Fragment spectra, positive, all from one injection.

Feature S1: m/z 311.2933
strong (>30%): 247.241 [C18H31+ loss of C2H8O2] 265.252 [C18H33O+ loss of C2H6O] 311.292 [precursor]
medium (5-30%): 83.086 [C6H11+] 97.099 [C7H13+] 121.101 [C9H13+] 135.116 [C10H15+] 263.231 266.254 309.278
Result: The ion is C20H39O2+. Class: Fatty Acyls. Possibly formed in the source. Confidence 1.00. Elutes at 0.5 min.

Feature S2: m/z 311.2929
strong (>30%): 247.240 [C18H31+ loss of C2H8O2] 265.252 [C18H33O+ loss of C2H6O] 311.294 [precursor]
medium (5-30%): 95.084 [C7H11+] 97.102 [C7H13+] 111.116 [C8H15+] 121.101 [C9H13+] 163.147 [C12H19+] 263.236 [C18H31O+ loss of C2H8O] 309.276
Result: Lipid FA 18:1 ethyl ester (C20H38O2, [M+H]+); chains and positions are not fixed. Confidence 0.92. Elutes at 1.3 min.

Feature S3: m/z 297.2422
strong (>30%): 279.232 [C18H31O2+ loss of H2O] 297.239 [precursor]
medium (5-30%): 95.088 123.116 [C9H15+] 135.079 [C9H11O+] 135.114 169.158 [C11H21O+] 277.205 281.046 295.226
Result: The ion is C18H33O3+. Confidence 0.98. Elutes at 7.1 min.

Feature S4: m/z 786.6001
strong (>30%): 184.073 [C5H15NO4P+] 786.605 [precursor]
medium (5-30%): 185.080 [C9H13O4+] 783.558
weak (<5%): 124.997 186.075 459.020 524.512 605.550 [C39H73O4+] 765.179
Result: Lipid: PC 36:2 (C44H84NO8P, [M+H]+). Elutes at 8.8 min.

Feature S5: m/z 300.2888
strong (>30%): 283.263 [C18H35O2+ loss of NH3]
medium (5-30%): 83.088 85.103 151.034 151.147 [C11H19+] 163.149 [C12H19+] 180.178 215.060 283.187 300.288 [precursor]
Result: The ion is C18H38NO2+. Confidence 0.99. Elutes at 8.9 min.

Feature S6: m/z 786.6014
strong (>30%): 184.072 [C5H15NO4P+] 786.601 [precursor]
weak (<5%): 125.000 782.567 783.582
Result: [M+H]+ of PC 36:2, C44H84NO8P (rule-based lipid annotation). Elutes at 9.7 min.

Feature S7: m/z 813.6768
strong (>30%): 184.072 [C5H15NO4P+]
medium (5-30%): 140.069 810.605 811.596 811.669 813.683 [precursor]
weak (<5%): 125.002 185.074 552.537 [C35H70NO3+] 629.543
Result: Likely formula C47H93N2O6P ([M+H]+, ion C47H94N2O6P+). Class: Sphingolipids. Confidence 0.91. Elutes at 9.9 min.

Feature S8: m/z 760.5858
strong (>30%): 184.073 [C5H15NO4P+] 760.587 [precursor]
medium (5-30%): 185.077
weak (<5%): 124.999 [C2H6O4P+]
Result: Likely formula C42H82NO8P ([M+H]+, ion C42H83NO8P+). Class: Glycerophospholipids. Confidence 0.96. Elutes at 10.1 min.

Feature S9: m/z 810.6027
strong (>30%): 184.073 [C5H15NO4P+]
medium (5-30%): 808.586 810.600 [precursor]
weak (<5%): 146.982 185.074 341.301 [C21H41O3+] 552.539 627.533 [C41H71O4+] 628.542 749.509
Result: Likely formula C46H84NO8P ([M+H]+, ion C46H85NO8P+). Confidence 0.91. Elutes at 10.8 min.

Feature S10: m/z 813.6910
strong (>30%): 184.073 [C5H15NO4P+]
medium (5-30%): 810.598 811.615 811.669 813.684 [precursor]
weak (<5%): 146.985 185.074 554.518 627.539
Result: Likely formula C47H93N2O6P ([M+H]+, ion C47H94N2O6P+). Class: Sphingolipids. Confidence 0.91. Elutes at 10.9 min.

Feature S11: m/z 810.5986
strong (>30%): 184.073 [C5H15NO4P+] 808.590
medium (5-30%): 146.981 185.074 625.511 [C34H74O7P+] 749.501 750.512 751.526 [C43H76O8P+ loss of C3H9N] 810.598 [precursor]
weak (<5%): 627.529
Result: Likely formula C46H84NO8P ([M+H]+, ion C46H85NO8P+). Class: Glycerophospholipids. Confidence 0.92. Elutes at 12.0 min.

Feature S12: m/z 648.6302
strong (>30%): 264.268 [C18H34N+] 630.617 [C42H80NO2+ loss of H2O]
medium (5-30%): 252.268 [C17H34N+] 265.189 265.268 271.251 282.279 [C18H36NO+] 612.602 [C42H78NO+ loss of 2 H2O] 631.624 632.624
Result: Level 3: Cer 18:1;O2/24:1 | C42H81NO3 | [M+H]+. Double-bond positions are not determined. Elutes at 14.4 min.

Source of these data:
Instrument: maXis
Run type: blank
Data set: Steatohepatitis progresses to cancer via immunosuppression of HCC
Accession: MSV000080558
